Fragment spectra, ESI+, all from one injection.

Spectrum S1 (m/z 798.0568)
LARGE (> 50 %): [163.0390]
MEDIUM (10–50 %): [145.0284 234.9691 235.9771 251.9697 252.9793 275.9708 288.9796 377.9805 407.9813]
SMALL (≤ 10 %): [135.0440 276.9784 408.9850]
Not annotated. Elutes at 937 s.

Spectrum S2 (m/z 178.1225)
LARGE (> 50 %): [119.0491 [C8H7O+ (C3H9N lost)] 178.1226 [C11H16NO+ (precursor)]]
MEDIUM (10–50 %): [91.0542 [C7H7+ (C4H9NO lost)]]
The ion is C11H16NO+. Confidence 1.00. Elutes at 928 s.
Structure candidates for C11H16NO [M]+, most likely first: trimethyl(phenacyl)azanium, C[N+](C)(C)CC(=O)c1ccccc1, p=0.28; (2-formylphenyl)methyl-trimethylazanium, C[N+](C)(C)Cc1ccccc1C=O, p=0.18; [(E)-2-(4-hydroxyphenyl)ethenyl]-trimethylazanium, C[N+](C)(C)C=Cc1ccc(O)cc1, p=0.13; trimethyl-(4-methylbenzoyl)azanium, Cc1ccc(C(=O)[N+](C)(C)C)cc1, p=0.05; something else, p=0.36

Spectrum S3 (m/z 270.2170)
LARGE (> 50 %): [225.1598 [C12H21N2O2+ (C2H7N lost)] 270.2171 [C14H28N3O2+ (precursor)]]
MEDIUM (10–50 %): [168.1020 [C9H14NO2+] 207.1493 [C12H19N2O+ (C2H9NO lost)]]
SMALL (≤ 10 %): [98.0598 [C5H8NO+] 126.0912 [C7H12NO+] 140.1070 [C8H14NO+] 167.1177 [C9H15N2O+]]
Likely formula C14H27N3O2 ([M+H]+, ion C14H28N3O2+). Confidence 0.90. Elutes at 864 s.

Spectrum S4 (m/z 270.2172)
LARGE (> 50 %): [225.1599 [C12H21N2O2+ (C2H7N lost)] 270.2173 [C14H28N3O2+ (precursor)]]
MEDIUM (10–50 %): [168.1019 [C9H14NO2+] 207.1493 [C12H19N2O+ (C2H9NO lost)]]
SMALL (≤ 10 %): [98.0598 [C5H8NO+] 126.0918 [C7H12NO+] 140.1070 [C8H14NO+] 167.1184 [C9H15N2O+]]
Likely formula C14H27N3O2 ([M+H]+, ion C14H28N3O2+). Confidence 0.90. Elutes at 893 s.

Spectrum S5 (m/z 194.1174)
LARGE (> 50 %): [135.0440 [C8H7O2+ (C3H9N lost)] 194.1175 [C11H16NO2+ (precursor)]]
MEDIUM (10–50 %): [107.0492 [C7H7O+ (C4H9NO lost)]]
The ion is C11H16NO2+. Confidence 0.99. Elutes at 917 s.

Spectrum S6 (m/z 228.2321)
LARGE (> 50 %): [228.2321 [C14H30NO+ (precursor)]]
MEDIUM (10–50 %): [70.0654 [C4H8N+] 83.0855 [C6H11+] 84.0809 [C5H10N+]]
SMALL (≤ 10 %): [71.0859 [C5H11+] 74.9364 95.0854 [C7H11+] 97.1011 [C7H13+] 98.0967 [C6H12N+] 123.0802 124.0838 210.2228]
Likely formula C14H29NO ([M+H]+, ion C14H30NO+). Confidence 0.97. Elutes at 857 s.
Structure candidates for C14H29NO [M+H]+, most likely first: N-tetradecylidenehydroxylamine, CCCCCCCCCCCCCC=NO, p=0.15; something else, p=0.85

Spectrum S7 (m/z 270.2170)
LARGE (> 50 %): [225.1600 [C12H21N2O2+ (C2H7N lost)] 270.2172 [C14H28N3O2+ (precursor)]]
MEDIUM (10–50 %): [168.1021 [C9H14NO2+] 207.1490 [C12H19N2O+ (C2H9NO lost)]]
SMALL (≤ 10 %): [98.0599 [C5H8NO+] 126.0913 [C7H12NO+] 140.1068 [C8H14NO+] 167.1181 [C9H15N2O+]]
Likely formula C14H27N3O2 ([M+H]+, ion C14H28N3O2+). Confidence 0.90. Elutes at 874 s.

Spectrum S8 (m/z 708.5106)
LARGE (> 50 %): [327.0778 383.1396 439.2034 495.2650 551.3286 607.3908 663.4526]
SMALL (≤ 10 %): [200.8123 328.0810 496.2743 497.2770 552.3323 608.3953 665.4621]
No confident match or formula. Elutes at 878 s.

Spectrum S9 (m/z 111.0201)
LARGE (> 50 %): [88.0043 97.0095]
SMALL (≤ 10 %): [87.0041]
No confident match or formula. Elutes at 930 s.

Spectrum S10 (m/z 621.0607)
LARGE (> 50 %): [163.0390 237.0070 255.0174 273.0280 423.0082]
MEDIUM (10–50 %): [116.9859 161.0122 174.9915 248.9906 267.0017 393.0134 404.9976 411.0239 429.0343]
Unassigned. Elutes at 933 s.

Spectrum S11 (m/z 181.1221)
LARGE (> 50 %): [163.1117 [C11H15O+ (H2O lost)]]
MEDIUM (10–50 %): [83.0490 [C5H7O+ (C6H10O lost)] 97.0648 [C6H9O+ (C5H8O lost)] 116.9720 121.1012 [C9H13+ (C2H4O2 lost)] 123.0804 [C8H11O+ (C3H6O lost)] 125.0595 [C7H9O2+ (C4H8 lost)] 139.9881 181.1220 [C11H17O2+ (precursor)]]
SMALL (≤ 10 %): [93.0699 [C7H9+ (C4H8O2 lost)] 95.0493 [C6H7O+ (C5H10O lost)] 107.0855 [C8H11+ (C3H6O2 lost)] 139.0758 [C8H11O2+ (C3H6 lost)] 145.1012 [C11H13+ (2 H2O lost)]]
Likely formula C11H16O2 ([M+H]+, ion C11H17O2+). Confidence 0.93. Elutes at 878 s.
Structure candidates for C11H16O2 [M+H]+, most likely first: 3-methyl-1-(7-oxabicyclo[2.2.1]heptan-2-yl)but-2-en-1-one, CC(C)=CC(=O)C1CC2CCC1O2, p=0.10; 2,2-dimethyl-5,6,7,8-tetrahydro-3H-chromen-4-one, CC1(C)CC(=O)C2=C(CCCC2)O1, p=0.06; CC(C)=CC(=O)CC1CCCC1=O (in silico), p=0.03; something else, p=0.81

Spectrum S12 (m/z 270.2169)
LARGE (> 50 %): [225.1599 [C12H21N2O2+ (C2H7N lost)] 270.2173 [C14H28N3O2+ (precursor)]]
MEDIUM (10–50 %): [168.1020 [C9H14NO2+] 207.1495 [C12H19N2O+ (C2H9NO lost)]]
SMALL (≤ 10 %): [98.0600 [C5H8NO+] 126.0913 [C7H12NO+] 140.1071 [C8H14NO+] 167.1179 [C9H15N2O+]]
Likely formula C14H27N3O2 ([M+H]+, ion C14H28N3O2+). Confidence 0.90. Elutes at 930 s.

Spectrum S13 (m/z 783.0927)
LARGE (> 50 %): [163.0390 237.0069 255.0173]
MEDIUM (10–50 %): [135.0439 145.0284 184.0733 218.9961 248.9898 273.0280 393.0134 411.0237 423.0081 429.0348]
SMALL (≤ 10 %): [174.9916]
Unassigned. Elutes at 934 s.

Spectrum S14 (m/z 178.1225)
LARGE (> 50 %): [119.0492 [C8H7O+ (C3H9N lost)] 178.1226 [C11H16NO+ (precursor)]]
MEDIUM (10–50 %): [91.0542 [C7H7+ (C4H9NO lost)]]
The ion is C11H16NO+. Confidence 1.00. Elutes at 909 s.
Structure candidates for C11H16NO [M]+, most likely first: trimethyl(phenacyl)azanium, C[N+](C)(C)CC(=O)c1ccccc1, p=0.28; (2-formylphenyl)methyl-trimethylazanium, C[N+](C)(C)Cc1ccccc1C=O, p=0.18; [(E)-2-(4-hydroxyphenyl)ethenyl]-trimethylazanium, C[N+](C)(C)C=Cc1ccc(O)cc1, p=0.13; trimethyl-(4-methylbenzoyl)azanium, Cc1ccc(C(=O)[N+](C)(C)C)cc1, p=0.05; something else, p=0.36

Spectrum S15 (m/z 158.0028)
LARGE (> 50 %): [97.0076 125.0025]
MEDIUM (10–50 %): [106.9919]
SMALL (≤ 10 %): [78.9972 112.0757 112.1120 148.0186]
No confident match or formula. Elutes at 937 s.

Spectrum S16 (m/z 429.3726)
LARGE (> 50 %): [165.0910 [C10H13O2+]]
MEDIUM (10–50 %): [149.0962 [C10H13O+] 163.1118 [C11H15O+] 177.0910 [C11H13O2+] 429.3727 [C29H49O2+ (precursor)]]
SMALL (≤ 10 %): [71.0858 [C5H11+] 81.0700 [C6H9+] 95.0857 [C7H11+] 109.1013 [C8H13+] 137.0961 [C9H13O+] 175.1115 [C12H15O+] 191.1063 [C12H15O2+] 205.1221 [C13H17O2+] 219.1379 [C14H19O2+]]
The ion is C29H49O2+. Likely class: Prenol lipids. Confidence 0.98. Elutes at 880 s.

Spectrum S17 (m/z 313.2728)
LARGE (> 50 %): [313.2724 [C19H37O3+ (precursor)]]
MEDIUM (10–50 %): [71.0861 [C5H11+] 85.1012 [C6H13+] 95.0855 [C7H11+]]
SMALL (≤ 10 %): [81.0701 [C6H9+] 83.0855 [C6H11+] 91.9670 109.1013 [C8H13+] 203.8217 257.2482 [C16H33O2+ (C3H4O lost)]]
The ion is C19H37O3+. Likely class: Glycerolipids. Confidence 1.00. Elutes at 922 s.

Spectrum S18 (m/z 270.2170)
LARGE (> 50 %): [225.1600 [C12H21N2O2+ (C2H7N lost)] 270.2173 [C14H28N3O2+ (precursor)]]
MEDIUM (10–50 %): [140.1072 [C8H14NO+] 168.1019 [C9H14NO2+] 207.1491 [C12H19N2O+ (C2H9NO lost)]]
SMALL (≤ 10 %): [98.0600 [C5H8NO+] 126.0914 [C7H12NO+]]
Likely formula C14H27N3O2 ([M+H]+, ion C14H28N3O2+). Confidence 0.90. Elutes at 911 s.

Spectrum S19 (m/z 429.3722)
LARGE (> 50 %): [165.0910 [C10H13O2+]]
MEDIUM (10–50 %): [205.1221 [C13H17O2+] 429.3726 [C29H49O2+ (precursor)]]
SMALL (≤ 10 %): [71.0859 [C5H11+] 81.0699 [C6H9+] 95.0855 [C7H11+] 137.0960 [C9H13O+] 149.0965 [C10H13O+] 163.1116 [C11H15O+] 170.1265 175.1109 [C12H15O+] 177.0910 [C11H13O2+] 191.1063 [C12H15O2+] 362.8367]
The ion is C29H49O2+. Likely class: Prenol lipids. Confidence 0.98. Elutes at 870 s.

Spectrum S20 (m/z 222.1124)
LARGE (> 50 %): [119.0492 [C8H7O+] 163.0390 [C9H7O3+ (C3H9N lost)] 178.1227 [C11H16NO+ (CO2 lost)] 222.1126 [C12H16NO3+ (precursor)]]
MEDIUM (10–50 %): [91.0542 [C7H7+] 118.0412 [C8H6O+•] 135.0440 [C8H7O2+ (C4H9NO lost)]]
SMALL (≤ 10 %): [107.0492 [C7H7O+] 145.0285 [C9H5O2+ (C3H11NO lost)] 181.0496]
The ion is C12H16NO3+. Confidence 1.00. Elutes at 932 s.

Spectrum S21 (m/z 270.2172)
LARGE (> 50 %): [225.1599 [C12H21N2O2+ (C2H7N lost)] 270.2173 [C14H28N3O2+ (precursor)]]
MEDIUM (10–50 %): [168.1019 [C9H14NO2+] 207.1498 [C12H19N2O+ (C2H9NO lost)]]
SMALL (≤ 10 %): [98.0601 [C5H8NO+] 126.0911 [C7H12NO+] 140.1065 [C8H14NO+]]
Likely formula C14H27N3O2 ([M+H]+, ion C14H28N3O2+). Confidence 0.90. Elutes at 902 s.

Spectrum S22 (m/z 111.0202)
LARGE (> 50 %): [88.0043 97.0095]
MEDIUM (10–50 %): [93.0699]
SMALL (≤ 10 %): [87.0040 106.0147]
No annotation. Elutes at 856 s.

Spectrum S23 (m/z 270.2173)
LARGE (> 50 %): [225.1599 [C12H21N2O2+ (C2H7N lost)] 270.2173 [C14H28N3O2+ (precursor)]]
MEDIUM (10–50 %): [126.0912 [C7H12NO+] 140.1069 [C8H14NO+] 168.1020 [C9H14NO2+] 207.1492 [C12H19N2O+ (C2H9NO lost)]]
SMALL (≤ 10 %): [98.0601 [C5H8NO+] 179.1172]
Likely formula C14H27N3O2 ([M+H]+, ion C14H28N3O2+). Confidence 0.90. Elutes at 921 s.

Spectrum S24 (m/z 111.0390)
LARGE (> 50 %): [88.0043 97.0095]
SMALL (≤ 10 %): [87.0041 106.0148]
Unknown. Elutes at 932 s.

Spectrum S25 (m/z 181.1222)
LARGE (> 50 %): [163.1118 [C11H15O+ (H2O lost)]]
MEDIUM (10–50 %): [83.0492 [C5H7O+ (C6H10O lost)] 95.0490 [C6H7O+ (C5H10O lost)] 97.0648 [C6H9O+ (C5H8O lost)] 116.9720 121.1011 [C9H13+ (C2H4O2 lost)] 123.0806 [C8H11O+ (C3H6O lost)] 125.0597 [C7H9O2+ (C4H8 lost)] 145.1012 [C11H13+ (2 H2O lost)] 181.1221 [C11H17O2+ (precursor)]]
SMALL (≤ 10 %): [107.0854 [C8H11+ (C3H6O2 lost)] 139.9880]
The ion is C11H17O2+. Confidence 1.00. Elutes at 887 s.

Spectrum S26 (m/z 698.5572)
LARGE (> 50 %): [264.2682 [C18H34N+]]
MEDIUM (10–50 %): [252.2679 [C17H34N+] 518.4933 [C34H64NO2+]]
SMALL (≤ 10 %): [82.0654 [C5H8N+] 282.2802 [C18H36NO+]]
hexosylceramide; HexCer 18:1;O2/16:1; C40H75NO8; [M+H]+. Double-bond positions are not determined. Elutes at 920 s.

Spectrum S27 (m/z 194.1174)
LARGE (> 50 %): [135.0440 [C8H7O2+ (C3H9N lost)] 194.1175 [C11H16NO2+ (precursor)]]
MEDIUM (10–50 %): [107.0491 [C7H7O+ (C4H9NO lost)]]
The ion is C11H16NO2+. Confidence 0.99. Elutes at 926 s.

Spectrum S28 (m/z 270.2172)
LARGE (> 50 %): [225.1599 [C12H21N2O2+ (C2H7N lost)] 270.2172 [C14H28N3O2+ (precursor)]]
MEDIUM (10–50 %): [168.1019 [C9H14NO2+] 207.1492 [C12H19N2O+ (C2H9NO lost)]]
SMALL (≤ 10 %): [98.0602 [C5H8NO+] 126.0914 [C7H12NO+] 140.1069 [C8H14NO+] 167.1176 [C9H15N2O+]]
Likely formula C14H27N3O2 ([M+H]+, ion C14H28N3O2+). Confidence 0.90. Elutes at 855 s.

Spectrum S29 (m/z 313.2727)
LARGE (> 50 %): [313.2726 [C19H37O3+ (precursor)]]
MEDIUM (10–50 %): [71.0858 [C5H11+] 81.0701 [C6H9+] 83.0857 [C6H11+] 85.1014 [C6H13+] 95.0855 [C7H11+] 109.1012 [C8H13+]]
SMALL (≤ 10 %): [97.1014 [C7H13+] 123.1168 [C9H15+] 181.0829 268.1568]
The ion is C19H37O3+. Likely class: Glycerolipids. Confidence 1.00. Elutes at 913 s.

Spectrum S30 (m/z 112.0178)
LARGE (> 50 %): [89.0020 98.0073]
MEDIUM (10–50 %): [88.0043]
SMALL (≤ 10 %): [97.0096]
No confident match or formula. Elutes at 931 s.

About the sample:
Organism: Solanum lycopersicum
MS platform: Q Exactive
Extract: methanol-water (1:1)
Material: Stem
Method: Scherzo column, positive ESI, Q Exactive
Data set: Tomato Endophyte Positive Mode
Repository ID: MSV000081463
